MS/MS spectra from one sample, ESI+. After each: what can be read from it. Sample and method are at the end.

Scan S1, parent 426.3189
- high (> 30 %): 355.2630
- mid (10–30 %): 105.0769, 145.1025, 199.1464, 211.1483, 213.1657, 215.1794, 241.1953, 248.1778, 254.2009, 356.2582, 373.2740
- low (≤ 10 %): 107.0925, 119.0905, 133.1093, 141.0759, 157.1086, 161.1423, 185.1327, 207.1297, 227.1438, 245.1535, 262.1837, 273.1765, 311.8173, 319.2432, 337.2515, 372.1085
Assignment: Ion formula C24H44NO5+; adduct and structure open. Likely class: Steroids and steroid derivatives. Estimated probability 1.00. Retention 5.4 min.

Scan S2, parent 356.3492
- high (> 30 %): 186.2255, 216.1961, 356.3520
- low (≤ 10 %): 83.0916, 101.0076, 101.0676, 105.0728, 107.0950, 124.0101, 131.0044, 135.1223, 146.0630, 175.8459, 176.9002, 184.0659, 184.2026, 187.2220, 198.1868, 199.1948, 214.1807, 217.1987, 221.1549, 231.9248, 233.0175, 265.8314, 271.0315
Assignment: Ion formula C22H46NO2+; adduct and structure open. Estimated probability 0.96. Retention 6.2 min.

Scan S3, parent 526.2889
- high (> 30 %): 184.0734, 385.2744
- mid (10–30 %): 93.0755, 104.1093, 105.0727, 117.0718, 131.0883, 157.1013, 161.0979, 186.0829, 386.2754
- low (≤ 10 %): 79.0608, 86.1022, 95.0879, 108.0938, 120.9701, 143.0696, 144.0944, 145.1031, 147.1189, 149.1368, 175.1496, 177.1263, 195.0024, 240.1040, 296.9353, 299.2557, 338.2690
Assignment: Assigned ions: 240.1040 C15H14NO2+, 184.0734 C5H15NO4P+, 177.1263 C12H17O+, 175.1496 C13H19+, 157.1013 C12H13+, 143.0696 C7H11O3+. Ion formula C27H45NO7P+; adduct and structure open. Likely class: Glycerophospholipids. Estimated probability 0.99. Retention 6.3 min.

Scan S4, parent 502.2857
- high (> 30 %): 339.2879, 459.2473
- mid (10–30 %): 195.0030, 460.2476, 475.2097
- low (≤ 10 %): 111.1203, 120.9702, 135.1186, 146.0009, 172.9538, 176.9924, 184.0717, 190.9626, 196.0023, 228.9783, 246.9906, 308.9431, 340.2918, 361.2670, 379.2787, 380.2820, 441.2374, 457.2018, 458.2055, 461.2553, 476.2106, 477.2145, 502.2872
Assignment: Tentative: LPE 18:1 (C23H46NO7P, [M+Na]+). The chain is known only by its carbons and double bonds. Class: lysophosphatidylethanolamine. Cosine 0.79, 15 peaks. Retention 6.7 min.

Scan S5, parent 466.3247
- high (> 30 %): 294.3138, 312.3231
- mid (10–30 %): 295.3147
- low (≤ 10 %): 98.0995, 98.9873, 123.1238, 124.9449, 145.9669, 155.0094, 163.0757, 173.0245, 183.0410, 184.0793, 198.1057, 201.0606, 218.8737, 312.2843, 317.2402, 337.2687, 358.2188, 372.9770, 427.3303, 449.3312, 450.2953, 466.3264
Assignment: Ion C23H49NO6P+, likely [M+H]+ of C23H48NO6P; structure open. Likely class: Glycerophospholipids. Estimated probability 0.93. Retention 7.4 min.
Chance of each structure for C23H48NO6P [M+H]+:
- 9% CCCCCCCCC=CCCCCCCCCNCCOP(=O)(O)OCC(O)CO (in silico)
- 91% not listed

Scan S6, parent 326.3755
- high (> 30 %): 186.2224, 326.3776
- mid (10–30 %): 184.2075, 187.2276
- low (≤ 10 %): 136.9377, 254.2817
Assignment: Fragments: 186.2224 C12H28N+, 184.2075 C12H26N+. Ion formula C22H48N+; adduct and structure open. Likely class: Organonitrogen compounds. Estimated probability 1.00. Retention 8.1 min.

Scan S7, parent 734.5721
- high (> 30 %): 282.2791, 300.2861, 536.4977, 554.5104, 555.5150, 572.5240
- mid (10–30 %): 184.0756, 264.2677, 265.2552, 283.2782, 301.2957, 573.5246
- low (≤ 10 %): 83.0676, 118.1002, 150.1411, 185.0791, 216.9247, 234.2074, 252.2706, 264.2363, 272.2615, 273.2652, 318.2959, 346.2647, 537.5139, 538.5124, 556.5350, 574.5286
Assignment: Ion C40H80NO10+, likely [M+H]+ of C40H79NO10; structure open. Likely class: Sphingolipids. Estimated probability 0.94. Retention 9.8 min.

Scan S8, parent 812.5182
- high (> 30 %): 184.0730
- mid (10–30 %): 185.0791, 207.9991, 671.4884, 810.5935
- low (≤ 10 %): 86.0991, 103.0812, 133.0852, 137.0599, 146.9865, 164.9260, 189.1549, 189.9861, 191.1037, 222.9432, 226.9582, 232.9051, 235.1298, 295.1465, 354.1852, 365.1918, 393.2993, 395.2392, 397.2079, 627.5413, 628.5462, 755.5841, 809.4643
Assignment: Ion formula C47H75NO8P+; adduct and structure open. Likely class: Glycerophospholipids. Estimated probability 0.95. Retention 9.9 min.

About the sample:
Organism: Mus musculus
Instrument: maXis 4G
Study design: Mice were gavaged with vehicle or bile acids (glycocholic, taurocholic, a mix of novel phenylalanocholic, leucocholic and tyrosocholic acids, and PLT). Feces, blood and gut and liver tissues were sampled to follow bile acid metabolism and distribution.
Extract: methanol-water (7:3)
Treatment: PLT bile acid gavage
Material: ileum
Study: Bile acids gavage experiment
Keywords: bile acids, mice
MassIVE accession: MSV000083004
